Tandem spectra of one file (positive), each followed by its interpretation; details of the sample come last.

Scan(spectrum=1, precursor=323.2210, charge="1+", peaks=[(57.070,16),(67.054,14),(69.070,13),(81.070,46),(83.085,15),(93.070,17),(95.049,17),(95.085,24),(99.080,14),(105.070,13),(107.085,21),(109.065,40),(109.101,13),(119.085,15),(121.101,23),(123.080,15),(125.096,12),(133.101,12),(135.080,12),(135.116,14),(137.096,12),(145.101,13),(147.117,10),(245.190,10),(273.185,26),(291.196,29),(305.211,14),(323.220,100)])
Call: Composition C19H31O4+; not identified further. It comes off at 10.3 min.
Peak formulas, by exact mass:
  323.220 C19H31O4+ (precursor)
  305.211 C19H29O3+
  291.196 C18H27O3+
  273.185 C18H25O2+
  245.190 C17H25O+
  147.117 C11H15+
  145.101 C11H13+
  137.096 C9H13O+
  135.116 C10H15+
  135.080 C9H11O+
  133.101 C10H13+
  125.096 C8H13O+
  123.080 C8H11O+
  121.101 C9H13+
  119.085 C9H11+
  109.101 C8H13+
  109.065 C7H9O+
  107.085 C8H11+
  105.070 C8H9+
  99.080 C6H11O+
  95.085 C7H11+
  95.049 C6H7O+
  93.070 C7H9+
  83.085 C6H11+
  81.070 C6H9+
  69.070 C5H9+
  67.054 C5H7+
  57.070 C4H9+

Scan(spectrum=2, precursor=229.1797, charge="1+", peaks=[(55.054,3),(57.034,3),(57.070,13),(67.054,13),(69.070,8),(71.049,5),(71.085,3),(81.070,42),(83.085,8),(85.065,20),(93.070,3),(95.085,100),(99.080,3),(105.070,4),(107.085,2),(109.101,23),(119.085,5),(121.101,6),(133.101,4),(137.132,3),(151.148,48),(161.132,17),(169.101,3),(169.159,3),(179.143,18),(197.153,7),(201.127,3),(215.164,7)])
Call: Ion C13H25O3+, likely [M+H]+ of C13H24O3; structure open. It comes off at 10.3 min.
Peak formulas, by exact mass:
  215.164 C12H23O3+
  197.153 C12H21O2+
  179.143 C12H19O+
  161.132 C12H17+
  151.148 C11H19+
  121.101 C9H13+
  119.085 C9H11+
  109.101 C8H13+
  95.085 C7H11+
  85.065 C5H9O+
  83.085 C6H11+
  81.070 C6H9+
  71.049 C4H7O+
  69.070 C5H9+
  67.054 C5H7+
  57.070 C4H9+

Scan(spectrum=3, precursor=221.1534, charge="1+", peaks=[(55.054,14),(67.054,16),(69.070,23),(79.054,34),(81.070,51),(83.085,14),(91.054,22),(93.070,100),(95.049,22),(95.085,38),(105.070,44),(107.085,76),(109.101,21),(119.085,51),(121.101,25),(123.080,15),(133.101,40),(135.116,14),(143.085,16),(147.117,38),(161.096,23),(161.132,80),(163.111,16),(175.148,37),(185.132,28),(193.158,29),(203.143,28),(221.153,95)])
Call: Composition C14H21O2+; not identified further. It comes off at 10.3 min.
Peak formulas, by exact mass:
  221.153 C14H21O2+ (precursor)
  203.143 C14H19O+
  193.158 C13H21O+
  185.132 C14H17+
  175.148 C13H19+
  163.111 C11H15O+
  161.132 C12H17+
  161.096 C11H13O+
  147.117 C11H15+
  143.085 C11H11+
  135.116 C10H15+
  133.101 C10H13+
  123.080 C8H11O+
  121.101 C9H13+
  119.085 C9H11+
  109.101 C8H13+
  107.085 C8H11+
  105.070 C8H9+
  95.085 C7H11+
  95.049 C6H7O+
  93.070 C7H9+
  91.054 C7H7+
  83.085 C6H11+
  81.070 C6H9+
  79.054 C6H7+
  69.070 C5H9+
  67.054 C5H7+
  55.054 C4H7+

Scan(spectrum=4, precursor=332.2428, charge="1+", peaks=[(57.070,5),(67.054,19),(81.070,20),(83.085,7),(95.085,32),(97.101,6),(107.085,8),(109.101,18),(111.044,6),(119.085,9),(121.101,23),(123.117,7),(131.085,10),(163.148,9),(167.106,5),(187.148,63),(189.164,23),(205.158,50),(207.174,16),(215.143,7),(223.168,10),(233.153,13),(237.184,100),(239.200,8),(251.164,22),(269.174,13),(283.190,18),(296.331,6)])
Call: Composition C17H34NO5+; not identified further. It comes off at 10.3 min.
Peak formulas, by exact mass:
  283.190 C16H27O4+
  269.174 C15H25O4+
  251.164 C15H23O3+
  239.200 C15H27O2+
  237.184 C15H25O2+
  233.153 C15H21O2+
  223.168 C14H23O2+
  215.143 C15H19O+
  207.174 C14H23O+
  205.158 C14H21O+
  189.164 C14H21+
  187.148 C14H19+
  167.106 C10H15O2+
  163.148 C12H19+
  131.085 C10H11+
  123.117 C9H15+
  121.101 C9H13+
  119.085 C9H11+
  111.044 C6H7O2+
  109.101 C8H13+
  107.085 C8H11+
  97.101 C7H13+
  95.085 C7H11+
  83.085 C6H11+
  81.070 C6H9+
  67.054 C5H7+
  57.070 C4H9+

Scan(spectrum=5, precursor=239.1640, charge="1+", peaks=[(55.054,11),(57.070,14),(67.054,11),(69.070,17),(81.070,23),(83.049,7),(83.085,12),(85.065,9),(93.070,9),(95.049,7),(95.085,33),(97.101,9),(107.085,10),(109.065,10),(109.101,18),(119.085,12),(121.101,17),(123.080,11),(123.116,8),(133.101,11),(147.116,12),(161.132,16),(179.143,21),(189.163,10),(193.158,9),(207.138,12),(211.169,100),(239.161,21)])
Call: Composition C14H23O3+; not identified further. It comes off at 10.3 min.
Peak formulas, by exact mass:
  239.161 C14H23O3+ (precursor)
  211.169 C13H23O2+
  207.138 C13H19O2+
  193.158 C13H21O+
  179.143 C12H19O+
  161.132 C12H17+
  147.116 C11H15+
  133.101 C10H13+
  123.116 C9H15+
  123.080 C8H11O+
  121.101 C9H13+
  119.085 C9H11+
  109.101 C8H13+
  109.065 C7H9O+
  107.085 C8H11+
  97.101 C7H13+
  95.085 C7H11+
  95.049 C6H7O+
  93.070 C7H9+
  85.065 C5H9O+
  83.085 C6H11+
  83.049 C5H7O+
  81.070 C6H9+
  69.070 C5H9+
  67.054 C5H7+
  57.070 C4H9+
  55.054 C4H7+

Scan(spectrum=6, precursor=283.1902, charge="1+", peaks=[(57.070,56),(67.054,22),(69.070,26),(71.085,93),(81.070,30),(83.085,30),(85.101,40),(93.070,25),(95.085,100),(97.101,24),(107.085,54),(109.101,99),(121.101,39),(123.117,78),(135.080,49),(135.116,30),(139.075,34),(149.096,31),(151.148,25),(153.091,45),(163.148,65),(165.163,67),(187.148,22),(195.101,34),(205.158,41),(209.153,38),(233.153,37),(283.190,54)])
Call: Composition C16H27O4+; not identified further. It comes off at 10.3 min.
Peak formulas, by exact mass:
  283.190 C16H27O4+ (precursor)
  233.153 C15H21O2+
  209.153 C13H21O2+
  205.158 C14H21O+
  195.101 C11H15O3+
  187.148 C14H19+
  165.163 C12H21+
  163.148 C12H19+
  153.091 C9H13O2+
  151.148 C11H19+
  149.096 C10H13O+
  139.075 C8H11O2+
  135.116 C10H15+
  135.080 C9H11O+
  123.117 C9H15+
  121.101 C9H13+
  109.101 C8H13+
  107.085 C8H11+
  97.101 C7H13+
  95.085 C7H11+
  93.070 C7H9+
  85.101 C6H13+
  83.085 C6H11+
  81.070 C6H9+
  71.085 C5H11+
  69.070 C5H9+
  67.054 C5H7+
  57.070 C4H9+

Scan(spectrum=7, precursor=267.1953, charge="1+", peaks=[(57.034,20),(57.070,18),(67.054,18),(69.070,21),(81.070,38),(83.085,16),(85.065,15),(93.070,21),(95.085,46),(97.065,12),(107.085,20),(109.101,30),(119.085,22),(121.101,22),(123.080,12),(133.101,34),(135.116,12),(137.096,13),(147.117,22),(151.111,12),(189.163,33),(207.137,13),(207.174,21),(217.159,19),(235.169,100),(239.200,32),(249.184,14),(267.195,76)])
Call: Level 3: related to the [M+H]+ ion of Methyl jasmonate, CCC=CCC1C(=O)CCC1CC(=O)OC, with +C3H6 (+42.0470 Da). 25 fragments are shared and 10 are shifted. Likely C16H26O3, observed as [M+H]+. The formula is firmer than the structure. It comes off at 10.3 min.
Peak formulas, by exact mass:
  267.195 C16H27O3+ (precursor)
  249.184 C16H25O2+
  235.169 C15H23O2+
  217.159 C15H21O+
  207.174 C14H23O+
  207.137 C13H19O2+
  189.163 C14H21+
  151.111 C10H15O+
  147.117 C11H15+
  137.096 C9H13O+
  135.116 C10H15+
  133.101 C10H13+
  123.080 C8H11O+
  121.101 C9H13+
  119.085 C9H11+
  109.101 C8H13+
  107.085 C8H11+
  97.065 C6H9O+
  95.085 C7H11+
  93.070 C7H9+
  85.065 C5H9O+
  83.085 C6H11+
  81.070 C6H9+
  69.070 C5H9+
  67.054 C5H7+
  57.070 C4H9+
  57.034 C3H5O+

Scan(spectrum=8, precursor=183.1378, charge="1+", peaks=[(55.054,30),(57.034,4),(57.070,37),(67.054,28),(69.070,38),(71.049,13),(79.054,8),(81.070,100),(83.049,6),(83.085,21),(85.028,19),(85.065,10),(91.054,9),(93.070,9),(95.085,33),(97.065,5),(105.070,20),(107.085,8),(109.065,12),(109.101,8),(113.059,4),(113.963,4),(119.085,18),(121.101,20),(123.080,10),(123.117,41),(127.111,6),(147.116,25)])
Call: Composition C11H19O2+; not identified further. It comes off at 10.3 min.
Peak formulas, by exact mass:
  147.116 C11H15+
  127.111 C8H15O+
  123.117 C9H15+
  123.080 C8H11O+
  121.101 C9H13+
  119.085 C9H11+
  109.101 C8H13+
  109.065 C7H9O+
  107.085 C8H11+
  105.070 C8H9+
  97.065 C6H9O+
  95.085 C7H11+
  93.070 C7H9+
  91.054 C7H7+
  85.065 C5H9O+
  85.028 C4H5O2+
  83.085 C6H11+
  83.049 C5H7O+
  81.070 C6H9+
  79.054 C6H7+
  71.049 C4H7O+
  69.070 C5H9+
  67.054 C5H7+
  57.070 C4H9+
  57.034 C3H5O+
  55.054 C4H7+

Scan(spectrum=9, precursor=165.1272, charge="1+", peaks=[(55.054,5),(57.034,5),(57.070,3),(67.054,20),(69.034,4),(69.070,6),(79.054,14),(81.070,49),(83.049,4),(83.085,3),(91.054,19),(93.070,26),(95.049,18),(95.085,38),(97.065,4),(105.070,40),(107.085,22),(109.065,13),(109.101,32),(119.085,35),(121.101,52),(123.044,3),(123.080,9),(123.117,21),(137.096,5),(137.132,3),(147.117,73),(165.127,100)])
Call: Composition C11H17O+; not identified further. Likely class: Organooxygen compounds. It comes off at 10.3 min.
Peak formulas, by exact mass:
  165.127 C11H17O+ (precursor)
  147.117 C11H15+
  137.132 C10H17+
  137.096 C9H13O+
  123.117 C9H15+
  123.080 C8H11O+
  121.101 C9H13+
  119.085 C9H11+
  109.101 C8H13+
  109.065 C7H9O+
  107.085 C8H11+
  105.070 C8H9+
  97.065 C6H9O+
  95.085 C7H11+
  95.049 C6H7O+
  93.070 C7H9+
  91.054 C7H7+
  83.085 C6H11+
  83.049 C5H7O+
  81.070 C6H9+
  79.054 C6H7+
  69.070 C5H9+
  69.034 C4H5O+
  67.054 C5H7+
  57.070 C4H9+
  57.034 C3H5O+
  55.054 C4H7+

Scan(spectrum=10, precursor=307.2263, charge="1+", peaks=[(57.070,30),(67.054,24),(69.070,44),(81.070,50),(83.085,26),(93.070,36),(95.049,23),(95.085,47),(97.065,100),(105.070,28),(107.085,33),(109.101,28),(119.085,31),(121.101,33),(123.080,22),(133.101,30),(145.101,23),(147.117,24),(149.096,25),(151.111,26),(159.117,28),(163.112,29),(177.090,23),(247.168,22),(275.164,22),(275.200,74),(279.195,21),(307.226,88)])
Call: Composition C19H31O3+; not identified further. It comes off at 10.4 min.
Peak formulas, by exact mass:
  307.226 C19H31O3+ (precursor)
  279.195 C17H27O3+
  275.200 C18H27O2+
  247.168 C16H23O2+
  177.090 C11H13O2+
  163.112 C11H15O+
  159.117 C12H15+
  151.111 C10H15O+
  149.096 C10H13O+
  147.117 C11H15+
  145.101 C11H13+
  133.101 C10H13+
  123.080 C8H11O+
  121.101 C9H13+
  119.085 C9H11+
  109.101 C8H13+
  107.085 C8H11+
  105.070 C8H9+
  97.065 C6H9O+
  95.085 C7H11+
  95.049 C6H7O+
  93.070 C7H9+
  83.085 C6H11+
  81.070 C6H9+
  69.070 C5H9+
  67.054 C5H7+
  57.070 C4H9+

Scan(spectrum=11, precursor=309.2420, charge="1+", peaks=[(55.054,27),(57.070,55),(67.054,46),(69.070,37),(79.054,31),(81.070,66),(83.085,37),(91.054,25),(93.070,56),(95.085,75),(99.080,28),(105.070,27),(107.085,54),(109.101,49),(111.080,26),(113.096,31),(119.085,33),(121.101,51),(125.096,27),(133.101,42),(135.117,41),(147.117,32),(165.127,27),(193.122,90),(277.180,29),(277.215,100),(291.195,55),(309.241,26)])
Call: Composition C19H33O3+; not identified further. It comes off at 10.4 min.
Peak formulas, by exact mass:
  309.241 C19H33O3+ (precursor)
  277.215 C18H29O2+
  193.122 C12H17O2+
  165.127 C11H17O+
  147.117 C11H15+
  135.117 C10H15+
  133.101 C10H13+
  125.096 C8H13O+
  121.101 C9H13+
  119.085 C9H11+
  113.096 C7H13O+
  111.080 C7H11O+
  109.101 C8H13+
  107.085 C8H11+
  105.070 C8H9+
  99.080 C6H11O+
  95.085 C7H11+
  93.070 C7H9+
  91.054 C7H7+
  83.085 C6H11+
  81.070 C6H9+
  79.054 C6H7+
  69.070 C5H9+
  67.054 C5H7+
  57.070 C4H9+
  55.054 C4H7+

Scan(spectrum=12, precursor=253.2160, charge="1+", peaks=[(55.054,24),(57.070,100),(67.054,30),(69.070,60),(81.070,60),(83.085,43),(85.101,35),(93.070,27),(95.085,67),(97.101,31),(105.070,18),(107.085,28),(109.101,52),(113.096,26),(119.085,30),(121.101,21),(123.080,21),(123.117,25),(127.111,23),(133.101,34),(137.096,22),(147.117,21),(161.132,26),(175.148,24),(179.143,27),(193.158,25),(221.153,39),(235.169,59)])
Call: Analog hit: FA 18:1 | [M+H]+ | delta -30.0470 | -C2H6. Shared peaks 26, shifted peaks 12. Ion C16H29O2+, neutral C16H28O2. The formula is firmer than the structure. It comes off at 10.4 min.
Peak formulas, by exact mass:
  175.148 C13H19+
  137.096 C9H13O+
  133.101 C10H13+
  127.111 C8H15O+
  123.117 C9H15+
  123.080 C8H11O+
  121.101 C9H13+
  119.085 C9H11+
  113.096 C7H13O+
  109.101 C8H13+
  107.085 C8H11+
  105.070 C8H9+
  97.101 C7H13+
  95.085 C7H11+
  93.070 C7H9+
  85.101 C6H13+
  83.085 C6H11+
  81.070 C6H9+
  69.070 C5H9+
  67.054 C5H7+
  57.070 C4H9+
  55.054 C4H7+

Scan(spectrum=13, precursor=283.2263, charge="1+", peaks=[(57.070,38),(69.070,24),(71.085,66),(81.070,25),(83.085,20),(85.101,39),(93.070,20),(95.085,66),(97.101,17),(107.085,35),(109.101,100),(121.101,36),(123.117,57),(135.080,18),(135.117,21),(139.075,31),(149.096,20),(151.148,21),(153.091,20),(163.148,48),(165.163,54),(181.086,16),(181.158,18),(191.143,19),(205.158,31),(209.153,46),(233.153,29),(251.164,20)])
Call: Tentative composition C17H31O3+. It comes off at 10.4 min.
Peak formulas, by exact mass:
  209.153 C13H21O2+
  205.158 C14H21O+
  181.158 C12H21O+
  165.163 C12H21+
  163.148 C12H19+
  153.091 C9H13O2+
  151.148 C11H19+
  149.096 C10H13O+
  139.075 C8H11O2+
  135.117 C10H15+
  135.080 C9H11O+
  123.117 C9H15+
  121.101 C9H13+
  109.101 C8H13+
  107.085 C8H11+
  97.101 C7H13+
  95.085 C7H11+
  93.070 C7H9+
  85.101 C6H13+
  83.085 C6H11+
  81.070 C6H9+
  71.085 C5H11+
  69.070 C5H9+
  57.070 C4H9+

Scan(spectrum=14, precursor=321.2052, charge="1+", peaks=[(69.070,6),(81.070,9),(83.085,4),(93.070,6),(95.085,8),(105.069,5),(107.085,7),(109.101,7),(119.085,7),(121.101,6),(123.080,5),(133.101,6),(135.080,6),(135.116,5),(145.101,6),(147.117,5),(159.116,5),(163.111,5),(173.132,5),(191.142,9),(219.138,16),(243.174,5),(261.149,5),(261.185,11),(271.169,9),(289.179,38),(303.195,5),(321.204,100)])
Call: Composition C19H29O4+; not identified further. It comes off at 10.4 min.
Peak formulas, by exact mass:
  321.204 C19H29O4+ (precursor)
  303.195 C19H27O3+
  289.179 C18H25O3+
  271.169 C18H23O2+
  261.185 C17H25O2+
  243.174 C17H23O+
  219.138 C14H19O2+
  191.142 C13H19O+
  173.132 C13H17+
  163.111 C11H15O+
  159.116 C12H15+
  147.117 C11H15+
  145.101 C11H13+
  135.116 C10H15+
  135.080 C9H11O+
  133.101 C10H13+
  123.080 C8H11O+
  121.101 C9H13+
  119.085 C9H11+
  109.101 C8H13+
  107.085 C8H11+
  105.069 C8H9+
  95.085 C7H11+
  93.070 C7H9+
  83.085 C6H11+
  81.070 C6H9+
  69.070 C5H9+

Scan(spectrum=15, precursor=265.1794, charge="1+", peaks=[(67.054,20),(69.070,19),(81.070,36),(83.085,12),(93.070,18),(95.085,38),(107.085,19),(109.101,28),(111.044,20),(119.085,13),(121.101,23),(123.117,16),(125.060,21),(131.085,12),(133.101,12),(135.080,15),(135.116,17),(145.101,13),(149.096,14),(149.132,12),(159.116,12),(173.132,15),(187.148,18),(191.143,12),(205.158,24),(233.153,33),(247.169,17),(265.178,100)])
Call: Composition C16H25O3+; not identified further. It comes off at 10.4 min.
Peak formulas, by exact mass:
  265.178 C16H25O3+ (precursor)
  247.169 C16H23O2+
  233.153 C15H21O2+
  205.158 C14H21O+
  191.143 C13H19O+
  187.148 C14H19+
  173.132 C13H17+
  159.116 C12H15+
  149.132 C11H17+
  149.096 C10H13O+
  145.101 C11H13+
  135.116 C10H15+
  135.080 C9H11O+
  133.101 C10H13+
  131.085 C10H11+
  125.060 C7H9O2+
  123.117 C9H15+
  121.101 C9H13+
  119.085 C9H11+
  111.044 C6H7O2+
  109.101 C8H13+
  107.085 C8H11+
  95.085 C7H11+
  93.070 C7H9+
  83.085 C6H11+
  81.070 C6H9+
  69.070 C5H9+
  67.054 C5H7+

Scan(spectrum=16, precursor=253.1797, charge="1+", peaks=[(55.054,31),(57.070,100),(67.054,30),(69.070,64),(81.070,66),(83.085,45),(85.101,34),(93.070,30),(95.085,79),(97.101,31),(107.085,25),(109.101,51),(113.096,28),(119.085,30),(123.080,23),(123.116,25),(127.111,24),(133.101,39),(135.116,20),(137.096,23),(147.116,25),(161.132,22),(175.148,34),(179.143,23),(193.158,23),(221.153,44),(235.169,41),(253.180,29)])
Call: Composition C15H25O3+; not identified further. It comes off at 10.4 min.
Peak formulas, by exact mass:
  253.180 C15H25O3+ (precursor)
  235.169 C15H23O2+
  221.153 C14H21O2+
  193.158 C13H21O+
  179.143 C12H19O+
  175.148 C13H19+
  161.132 C12H17+
  147.116 C11H15+
  137.096 C9H13O+
  135.116 C10H15+
  133.101 C10H13+
  127.111 C8H15O+
  123.116 C9H15+
  123.080 C8H11O+
  119.085 C9H11+
  113.096 C7H13O+
  109.101 C8H13+
  107.085 C8H11+
  97.101 C7H13+
  95.085 C7H11+
  93.070 C7H9+
  85.101 C6H13+
  83.085 C6H11+
  81.070 C6H9+
  69.070 C5H9+
  67.054 C5H7+
  57.070 C4H9+
  55.054 C4H7+

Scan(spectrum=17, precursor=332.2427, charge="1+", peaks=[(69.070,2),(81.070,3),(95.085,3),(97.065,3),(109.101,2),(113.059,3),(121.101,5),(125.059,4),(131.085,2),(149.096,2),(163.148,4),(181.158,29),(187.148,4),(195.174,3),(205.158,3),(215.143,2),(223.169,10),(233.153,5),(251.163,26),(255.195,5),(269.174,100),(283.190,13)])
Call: Composition C17H34NO5+; not identified further. It comes off at 10.4 min.
Peak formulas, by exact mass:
  283.190 C16H27O4+
  269.174 C15H25O4+
  255.195 C15H27O3+
  251.163 C15H23O3+
  233.153 C15H21O2+
  223.169 C14H23O2+
  187.148 C14H19+
  181.158 C12H21O+
  125.059 C7H9O2+
  121.101 C9H13+

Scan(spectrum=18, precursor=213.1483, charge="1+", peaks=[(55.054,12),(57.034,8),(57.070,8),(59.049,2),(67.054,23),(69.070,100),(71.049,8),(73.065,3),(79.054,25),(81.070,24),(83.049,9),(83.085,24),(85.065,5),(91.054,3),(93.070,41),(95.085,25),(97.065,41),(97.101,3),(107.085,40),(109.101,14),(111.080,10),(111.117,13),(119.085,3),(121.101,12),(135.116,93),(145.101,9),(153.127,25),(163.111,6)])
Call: Composition C12H21O3+; not identified further. It comes off at 10.4 min.
Peak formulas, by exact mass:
  163.111 C11H15O+
  153.127 C10H17O+
  145.101 C11H13+
  135.116 C10H15+
  121.101 C9H13+
  111.117 C8H15+
  111.080 C7H11O+
  109.101 C8H13+
  107.085 C8H11+
  97.065 C6H9O+
  95.085 C7H11+
  93.070 C7H9+
  85.065 C5H9O+
  83.085 C6H11+
  83.049 C5H7O+
  81.070 C6H9+
  79.054 C6H7+
  71.049 C4H7O+
  69.070 C5H9+
  67.054 C5H7+
  57.070 C4H9+
  57.034 C3H5O+
  55.054 C4H7+

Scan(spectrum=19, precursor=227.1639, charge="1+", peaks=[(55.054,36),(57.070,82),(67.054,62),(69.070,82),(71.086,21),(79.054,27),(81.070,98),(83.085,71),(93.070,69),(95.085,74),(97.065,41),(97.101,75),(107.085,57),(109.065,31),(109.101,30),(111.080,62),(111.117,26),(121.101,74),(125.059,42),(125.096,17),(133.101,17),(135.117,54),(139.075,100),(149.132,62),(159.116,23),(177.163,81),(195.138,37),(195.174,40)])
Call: Composition C13H23O3+; not identified further. Possibly formed in the source. It comes off at 10.4 min.
Peak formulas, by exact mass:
  195.138 C12H19O2+
  159.116 C12H15+
  149.132 C11H17+
  139.075 C8H11O2+
  135.117 C10H15+
  133.101 C10H13+
  125.096 C8H13O+
  125.059 C7H9O2+
  121.101 C9H13+
  111.117 C8H15+
  111.080 C7H11O+
  109.101 C8H13+
  109.065 C7H9O+
  107.085 C8H11+
  97.101 C7H13+
  97.065 C6H9O+
  95.085 C7H11+
  93.070 C7H9+
  83.085 C6H11+
  81.070 C6H9+
  79.054 C6H7+
  71.086 C5H11+
  69.070 C5H9+
  67.054 C5H7+
  57.070 C4H9+
  55.054 C4H7+

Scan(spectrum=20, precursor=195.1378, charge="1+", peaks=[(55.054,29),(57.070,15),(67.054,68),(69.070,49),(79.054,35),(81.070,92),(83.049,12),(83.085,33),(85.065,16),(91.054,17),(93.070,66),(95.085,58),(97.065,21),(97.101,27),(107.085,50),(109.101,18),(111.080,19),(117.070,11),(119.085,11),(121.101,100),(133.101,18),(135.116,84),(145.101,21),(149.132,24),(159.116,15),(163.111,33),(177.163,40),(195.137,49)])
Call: Composition C12H19O2+; not identified further. May be an in-source fragment of scan 19. It comes off at 10.4 min.
Peak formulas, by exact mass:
  195.137 C12H19O2+ (precursor)
  163.111 C11H15O+
  159.116 C12H15+
  149.132 C11H17+
  145.101 C11H13+
  135.116 C10H15+
  133.101 C10H13+
  121.101 C9H13+
  119.085 C9H11+
  117.070 C9H9+
  111.080 C7H11O+
  109.101 C8H13+
  107.085 C8H11+
  97.101 C7H13+
  97.065 C6H9O+
  95.085 C7H11+
  93.070 C7H9+
  91.054 C7H7+
  85.065 C5H9O+
  83.085 C6H11+
  83.049 C5H7O+
  81.070 C6H9+
  79.054 C6H7+
  69.070 C5H9+
  67.054 C5H7+
  57.070 C4H9+
  55.054 C4H7+

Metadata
Source given for the study: environmental samples
Study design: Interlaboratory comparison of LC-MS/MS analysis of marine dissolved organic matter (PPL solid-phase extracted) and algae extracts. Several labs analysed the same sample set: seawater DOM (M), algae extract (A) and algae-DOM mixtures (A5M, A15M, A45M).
Material: algae extract 45% in marine DOM
Method: laboratory 16
Extract: PPL solid-phase extraction
Data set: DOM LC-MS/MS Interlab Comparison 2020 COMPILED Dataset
